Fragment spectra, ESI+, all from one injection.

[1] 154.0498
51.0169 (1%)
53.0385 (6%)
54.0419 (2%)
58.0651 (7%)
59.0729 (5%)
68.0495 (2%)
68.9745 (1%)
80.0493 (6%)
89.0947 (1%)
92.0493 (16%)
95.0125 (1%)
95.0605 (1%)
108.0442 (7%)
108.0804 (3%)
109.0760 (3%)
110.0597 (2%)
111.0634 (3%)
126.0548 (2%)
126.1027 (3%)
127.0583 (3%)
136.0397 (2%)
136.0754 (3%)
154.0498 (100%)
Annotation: Main product ions: 108.0442 C6H6NO+, 92.0493 C6H6N+, 80.0493 C5H6N+, 53.0385 C4H5+. Likely formula C7H7NO3 ([M+H]+, ion C7H8NO3+). Confidence 0.95. RT 1.1 min.

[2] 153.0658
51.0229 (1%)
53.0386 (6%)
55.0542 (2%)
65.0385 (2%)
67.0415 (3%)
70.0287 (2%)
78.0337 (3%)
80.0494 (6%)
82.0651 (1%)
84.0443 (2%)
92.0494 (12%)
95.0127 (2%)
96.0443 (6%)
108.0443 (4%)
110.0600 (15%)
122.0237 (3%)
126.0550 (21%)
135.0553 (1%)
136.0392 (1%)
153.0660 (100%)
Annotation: N1-Methyl-2-pyridone-5-carboxamide, Cn1cc(C(N)=O)ccc1=O or a close isomer (C7H8N2O2, [M+H]+). Class: Pyridines and derivatives. Confidence 0.97. RT 1.1 min.
Structure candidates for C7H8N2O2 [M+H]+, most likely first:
- N1-Methyl-2-pyridone-5-carboxamide, Cn1cc(C(N)=O)ccc1=O (0.48)
- not listed (0.52)

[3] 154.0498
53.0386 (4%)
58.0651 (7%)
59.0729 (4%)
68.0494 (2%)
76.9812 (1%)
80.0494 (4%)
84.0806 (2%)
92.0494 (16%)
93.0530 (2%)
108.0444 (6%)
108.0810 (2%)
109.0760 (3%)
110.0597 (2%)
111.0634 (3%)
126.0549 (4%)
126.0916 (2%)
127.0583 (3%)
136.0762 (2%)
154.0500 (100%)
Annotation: Main product ions: 108.0444 C6H6NO+, 92.0494 C6H6N+. Likely formula C7H7NO3 ([M+H]+, ion C7H8NO3+). Confidence 0.96. RT 1.1 min.

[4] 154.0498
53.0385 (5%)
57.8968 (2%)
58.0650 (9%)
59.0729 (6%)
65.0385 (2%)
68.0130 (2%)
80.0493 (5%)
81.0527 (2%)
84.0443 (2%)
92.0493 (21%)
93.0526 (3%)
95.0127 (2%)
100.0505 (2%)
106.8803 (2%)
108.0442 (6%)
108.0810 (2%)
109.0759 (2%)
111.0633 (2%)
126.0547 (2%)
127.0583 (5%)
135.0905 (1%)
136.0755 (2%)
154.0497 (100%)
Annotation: Fragment formulas: 108.0442 C6H6NO+, 92.0493 C6H6N+. Likely formula C7H7NO3 ([M+H]+, ion C7H8NO3+). Confidence 0.94. RT 1.2 min.

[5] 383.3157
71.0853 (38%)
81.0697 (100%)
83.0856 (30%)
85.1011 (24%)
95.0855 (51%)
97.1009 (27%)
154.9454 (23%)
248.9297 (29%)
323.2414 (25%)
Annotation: Main product ions: 95.0855 C7H11+, 81.0697 C6H9+. Composition C23H43O4+; not identified further. May be an in-source fragment. Confidence 0.95. RT 1.2 min.

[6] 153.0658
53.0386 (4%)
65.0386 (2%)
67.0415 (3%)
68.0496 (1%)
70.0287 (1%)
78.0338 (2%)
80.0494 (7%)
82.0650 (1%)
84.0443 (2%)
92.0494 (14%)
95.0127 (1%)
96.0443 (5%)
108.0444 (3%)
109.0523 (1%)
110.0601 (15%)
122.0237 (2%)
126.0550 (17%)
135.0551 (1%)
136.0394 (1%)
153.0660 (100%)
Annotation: Main product ions: 126.0550 C6H8NO2+, 110.0601 C6H8NO+, 96.0443 C5H6NO+, 92.0494 C6H6N+, 80.0494 C5H6N+, 53.0386 C4H5+. N1-Methyl-2-pyridone-5-carboxamide, Cn1cc(C(N)=O)ccc1=O or a close isomer (C7H8N2O2, [M+H]+). Class: Pyridines and derivatives. Confidence 0.97. RT 1.2 min.
Structure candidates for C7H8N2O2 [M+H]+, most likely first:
- N1-Methyl-2-pyridone-5-carboxamide, Cn1cc(C(N)=O)ccc1=O (0.48)
- not listed (0.52)

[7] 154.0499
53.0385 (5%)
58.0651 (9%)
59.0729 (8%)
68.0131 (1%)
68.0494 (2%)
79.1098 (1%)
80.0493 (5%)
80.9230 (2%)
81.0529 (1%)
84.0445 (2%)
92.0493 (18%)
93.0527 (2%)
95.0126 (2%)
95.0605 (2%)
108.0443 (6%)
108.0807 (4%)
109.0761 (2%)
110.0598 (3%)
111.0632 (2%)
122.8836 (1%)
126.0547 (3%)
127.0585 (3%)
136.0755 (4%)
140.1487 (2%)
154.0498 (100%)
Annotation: Main product ions: 108.0443 C6H6NO+, 92.0493 C6H6N+, 80.0493 C5H6N+, 53.0385 C4H5+. Likely formula C7H7NO3 ([M+H]+, ion C7H8NO3+). Confidence 0.96. RT 1.2 min.

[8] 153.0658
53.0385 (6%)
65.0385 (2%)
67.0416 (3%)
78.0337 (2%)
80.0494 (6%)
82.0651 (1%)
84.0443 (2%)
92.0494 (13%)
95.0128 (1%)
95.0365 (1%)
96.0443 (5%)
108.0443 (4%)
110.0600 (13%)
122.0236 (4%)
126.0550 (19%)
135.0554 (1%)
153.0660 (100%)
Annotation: Fragments: 126.0550 C6H8NO2+, 110.0600 C6H8NO+. N1-Methyl-2-pyridone-5-carboxamide, Cn1cc(C(N)=O)ccc1=O or a close isomer (C7H8N2O2, [M+H]+). Class: Pyridines and derivatives. Confidence 0.97. RT 1.3 min.
Structure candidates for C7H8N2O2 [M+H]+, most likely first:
- N1-Methyl-2-pyridone-5-carboxamide, Cn1cc(C(N)=O)ccc1=O (0.48)
- not listed (0.52)

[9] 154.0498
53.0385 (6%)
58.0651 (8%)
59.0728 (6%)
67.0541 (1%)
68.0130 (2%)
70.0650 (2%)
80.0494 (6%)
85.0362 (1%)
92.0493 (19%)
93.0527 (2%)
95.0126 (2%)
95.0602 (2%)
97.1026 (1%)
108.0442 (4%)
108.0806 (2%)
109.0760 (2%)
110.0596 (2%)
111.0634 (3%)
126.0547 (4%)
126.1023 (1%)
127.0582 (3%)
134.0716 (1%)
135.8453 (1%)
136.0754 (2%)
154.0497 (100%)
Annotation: Fragment formulas: 92.0493 C6H6N+, 80.0494 C5H6N+, 53.0385 C4H5+. Likely formula C7H7NO3 ([M+H]+, ion C7H8NO3+). Confidence 0.95. RT 1.3 min.

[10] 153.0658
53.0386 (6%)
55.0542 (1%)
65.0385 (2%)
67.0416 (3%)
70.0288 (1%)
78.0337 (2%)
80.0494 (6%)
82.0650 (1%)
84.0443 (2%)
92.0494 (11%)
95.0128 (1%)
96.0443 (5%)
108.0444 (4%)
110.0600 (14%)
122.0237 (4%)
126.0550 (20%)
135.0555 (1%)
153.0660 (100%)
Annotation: Fragment formulas: 126.0550 C6H8NO2+, 110.0600 C6H8NO+, 96.0443 C5H6NO+, 92.0494 C6H6N+, 80.0494 C5H6N+, 53.0386 C4H5+. N1-Methyl-2-pyridone-5-carboxamide, Cn1cc(C(N)=O)ccc1=O or a close isomer (C7H8N2O2, [M+H]+). Class: Pyridines and derivatives. Confidence 0.97. RT 1.3 min.
Structure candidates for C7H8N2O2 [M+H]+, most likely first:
- N1-Methyl-2-pyridone-5-carboxamide, Cn1cc(C(N)=O)ccc1=O (0.48)
- not listed (0.52)

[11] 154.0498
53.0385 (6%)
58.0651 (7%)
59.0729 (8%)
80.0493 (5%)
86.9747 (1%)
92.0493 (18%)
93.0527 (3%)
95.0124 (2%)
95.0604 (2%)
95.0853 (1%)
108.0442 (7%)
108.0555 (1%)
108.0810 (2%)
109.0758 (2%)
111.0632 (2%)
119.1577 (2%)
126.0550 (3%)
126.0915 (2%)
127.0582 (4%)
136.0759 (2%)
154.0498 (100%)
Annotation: Assigned ions: 108.0442 C6H6NO+, 92.0493 C6H6N+, 53.0385 C4H5+. Likely formula C7H7NO3 ([M+H]+, ion C7H8NO3+). Confidence 0.95. RT 1.3 min.

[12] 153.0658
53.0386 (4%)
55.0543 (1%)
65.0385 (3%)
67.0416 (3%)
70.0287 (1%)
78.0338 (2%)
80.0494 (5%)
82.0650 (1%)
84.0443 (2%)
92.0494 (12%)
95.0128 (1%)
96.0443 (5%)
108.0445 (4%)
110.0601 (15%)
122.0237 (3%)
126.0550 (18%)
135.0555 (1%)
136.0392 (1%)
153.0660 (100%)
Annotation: Main product ions: 126.0550 C6H8NO2+, 110.0601 C6H8NO+, 96.0443 C5H6NO+, 92.0494 C6H6N+, 80.0494 C5H6N+, 53.0386 C4H5+. N1-Methyl-2-pyridone-5-carboxamide, Cn1cc(C(N)=O)ccc1=O or a close isomer (C7H8N2O2, [M+H]+). Class: Pyridines and derivatives. Confidence 0.97. RT 1.4 min.
Structure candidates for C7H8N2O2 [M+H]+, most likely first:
- N1-Methyl-2-pyridone-5-carboxamide, Cn1cc(C(N)=O)ccc1=O (0.48)
- not listed (0.52)

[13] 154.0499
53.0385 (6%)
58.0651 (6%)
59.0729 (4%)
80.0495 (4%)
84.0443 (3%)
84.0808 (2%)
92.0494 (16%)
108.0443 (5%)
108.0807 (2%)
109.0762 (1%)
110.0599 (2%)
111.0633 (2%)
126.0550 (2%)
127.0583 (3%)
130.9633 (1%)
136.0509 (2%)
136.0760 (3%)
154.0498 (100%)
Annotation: Likely formula C7H7NO3 ([M+H]+, ion C7H8NO3+). Confidence 0.95. RT 1.4 min.

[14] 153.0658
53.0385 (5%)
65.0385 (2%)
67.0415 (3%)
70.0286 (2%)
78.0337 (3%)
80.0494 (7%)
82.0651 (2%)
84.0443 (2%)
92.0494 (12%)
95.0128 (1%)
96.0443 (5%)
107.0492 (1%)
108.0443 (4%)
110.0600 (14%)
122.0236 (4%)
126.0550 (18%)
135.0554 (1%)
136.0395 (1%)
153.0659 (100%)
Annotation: Fragments: 126.0550 C6H8NO2+, 110.0600 C6H8NO+, 92.0494 C6H6N+, 80.0494 C5H6N+. N1-Methyl-2-pyridone-5-carboxamide, Cn1cc(C(N)=O)ccc1=O or a close isomer (C7H8N2O2, [M+H]+). Class: Pyridines and derivatives. Confidence 0.97. RT 1.4 min.
Structure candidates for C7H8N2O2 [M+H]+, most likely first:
- N1-Methyl-2-pyridone-5-carboxamide, Cn1cc(C(N)=O)ccc1=O (0.48)
- not listed (0.52)

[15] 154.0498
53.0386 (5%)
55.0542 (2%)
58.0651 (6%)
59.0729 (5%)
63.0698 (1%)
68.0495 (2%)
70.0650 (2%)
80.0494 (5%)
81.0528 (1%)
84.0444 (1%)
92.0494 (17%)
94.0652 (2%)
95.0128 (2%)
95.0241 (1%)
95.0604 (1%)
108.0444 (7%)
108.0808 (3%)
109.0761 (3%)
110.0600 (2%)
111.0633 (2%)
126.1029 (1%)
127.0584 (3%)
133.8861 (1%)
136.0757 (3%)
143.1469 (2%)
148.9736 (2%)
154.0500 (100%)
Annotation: Peaks explained: 108.0444 C6H6NO+, 92.0494 C6H6N+. Likely formula C7H7NO3 ([M+H]+, ion C7H8NO3+). Confidence 0.94. RT 1.4 min.

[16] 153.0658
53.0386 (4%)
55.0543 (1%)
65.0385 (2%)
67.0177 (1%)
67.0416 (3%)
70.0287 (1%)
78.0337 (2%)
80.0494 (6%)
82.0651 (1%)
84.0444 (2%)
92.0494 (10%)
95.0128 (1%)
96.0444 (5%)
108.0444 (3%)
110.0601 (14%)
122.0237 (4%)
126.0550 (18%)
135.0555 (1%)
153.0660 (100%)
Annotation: Peaks explained: 126.0550 C6H8NO2+, 110.0601 C6H8NO+, 92.0494 C6H6N+. N1-Methyl-2-pyridone-5-carboxamide, Cn1cc(C(N)=O)ccc1=O or a close isomer (C7H8N2O2, [M+H]+). Class: Pyridines and derivatives. Confidence 0.97. RT 1.5 min.
Structure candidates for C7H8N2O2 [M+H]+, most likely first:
- N1-Methyl-2-pyridone-5-carboxamide, Cn1cc(C(N)=O)ccc1=O (0.48)
- not listed (0.52)

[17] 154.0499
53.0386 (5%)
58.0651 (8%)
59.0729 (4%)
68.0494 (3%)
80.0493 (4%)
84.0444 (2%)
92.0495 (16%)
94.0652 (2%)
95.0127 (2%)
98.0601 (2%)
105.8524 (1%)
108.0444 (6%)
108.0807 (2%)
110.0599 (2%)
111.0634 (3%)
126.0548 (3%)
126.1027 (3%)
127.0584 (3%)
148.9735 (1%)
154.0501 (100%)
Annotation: Fragments: 126.0548 C6H8NO2+, 108.0444 C6H6NO+, 92.0495 C6H6N+, 80.0493 C5H6N+, 68.0494 C4H6N+, 53.0386 C4H5+. Likely formula C7H7NO3 ([M+H]+, ion C7H8NO3+). Confidence 0.94. RT 1.5 min.

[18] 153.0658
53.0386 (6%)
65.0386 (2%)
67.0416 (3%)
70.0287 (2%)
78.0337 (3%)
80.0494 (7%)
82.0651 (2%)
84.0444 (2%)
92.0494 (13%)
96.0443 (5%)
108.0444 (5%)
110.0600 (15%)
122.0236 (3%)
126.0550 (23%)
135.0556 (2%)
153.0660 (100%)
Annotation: Assigned ions: 126.0550 C6H8NO2+, 110.0600 C6H8NO+, 92.0494 C6H6N+, 80.0494 C5H6N+. N1-Methyl-2-pyridone-5-carboxamide, Cn1cc(C(N)=O)ccc1=O or a close isomer (C7H8N2O2, [M+H]+). Class: Pyridines and derivatives. Confidence 0.97. RT 1.5 min.
Structure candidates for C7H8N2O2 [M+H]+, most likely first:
- N1-Methyl-2-pyridone-5-carboxamide, Cn1cc(C(N)=O)ccc1=O (0.48)
- not listed (0.52)

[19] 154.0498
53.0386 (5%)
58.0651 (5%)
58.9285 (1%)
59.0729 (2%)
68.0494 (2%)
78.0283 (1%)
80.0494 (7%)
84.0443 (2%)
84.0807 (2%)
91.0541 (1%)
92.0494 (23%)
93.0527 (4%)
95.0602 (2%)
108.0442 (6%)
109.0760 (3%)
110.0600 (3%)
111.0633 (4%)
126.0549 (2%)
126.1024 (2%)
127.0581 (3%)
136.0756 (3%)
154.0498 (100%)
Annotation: Assigned ions: 108.0442 C6H6NO+, 92.0494 C6H6N+, 80.0494 C5H6N+, 53.0386 C4H5+. Likely formula C7H7NO3 ([M+H]+, ion C7H8NO3+). Confidence 0.95. RT 1.5 min.

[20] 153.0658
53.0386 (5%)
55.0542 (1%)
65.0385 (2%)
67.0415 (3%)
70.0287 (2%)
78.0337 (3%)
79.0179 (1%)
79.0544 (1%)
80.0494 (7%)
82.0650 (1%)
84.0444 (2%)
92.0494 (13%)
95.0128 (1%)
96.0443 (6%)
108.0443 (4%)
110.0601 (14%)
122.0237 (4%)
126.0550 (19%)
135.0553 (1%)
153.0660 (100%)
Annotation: Main product ions: 126.0550 C6H8NO2+, 110.0601 C6H8NO+. N1-Methyl-2-pyridone-5-carboxamide, Cn1cc(C(N)=O)ccc1=O or a close isomer (C7H8N2O2, [M+H]+). Class: Pyridines and derivatives. Confidence 0.97. RT 1.6 min.
Structure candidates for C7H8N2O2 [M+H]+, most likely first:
- N1-Methyl-2-pyridone-5-carboxamide, Cn1cc(C(N)=O)ccc1=O (0.48)
- not listed (0.52)

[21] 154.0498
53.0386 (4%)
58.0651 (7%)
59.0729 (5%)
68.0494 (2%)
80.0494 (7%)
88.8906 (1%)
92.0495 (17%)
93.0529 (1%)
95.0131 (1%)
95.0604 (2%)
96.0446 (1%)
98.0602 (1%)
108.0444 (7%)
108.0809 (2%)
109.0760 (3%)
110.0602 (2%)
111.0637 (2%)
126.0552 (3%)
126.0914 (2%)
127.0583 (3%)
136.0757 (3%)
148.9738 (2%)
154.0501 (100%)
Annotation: Fragment formulas: 108.0444 C6H6NO+, 92.0495 C6H6N+, 80.0494 C5H6N+, 53.0386 C4H5+. Likely formula C7H7NO3 ([M+H]+, ion C7H8NO3+). Confidence 0.96. RT 1.6 min.

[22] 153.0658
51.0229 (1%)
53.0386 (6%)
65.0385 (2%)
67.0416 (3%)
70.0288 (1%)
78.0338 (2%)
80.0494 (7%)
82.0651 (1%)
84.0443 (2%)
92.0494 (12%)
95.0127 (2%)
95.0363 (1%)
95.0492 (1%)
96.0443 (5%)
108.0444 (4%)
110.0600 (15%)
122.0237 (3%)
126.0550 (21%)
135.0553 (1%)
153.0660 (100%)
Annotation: Fragment formulas: 126.0550 C6H8NO2+, 110.0600 C6H8NO+. N1-Methyl-2-pyridone-5-carboxamide, Cn1cc(C(N)=O)ccc1=O or a close isomer (C7H8N2O2, [M+H]+). Class: Pyridines and derivatives. Confidence 0.97. RT 1.6 min.
Structure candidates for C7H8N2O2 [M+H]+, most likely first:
- N1-Methyl-2-pyridone-5-carboxamide, Cn1cc(C(N)=O)ccc1=O (0.48)
- not listed (0.52)

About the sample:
Instrument: Orbitrap Fusion Lumos
Run details: run type: blank; method: C18 reverse phase, positive ESI, Orbitrap Fusion Lumos
Data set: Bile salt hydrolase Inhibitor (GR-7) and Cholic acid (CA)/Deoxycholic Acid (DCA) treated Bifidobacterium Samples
Keywords: Bifidobacterium, Bile Acids, GR-7
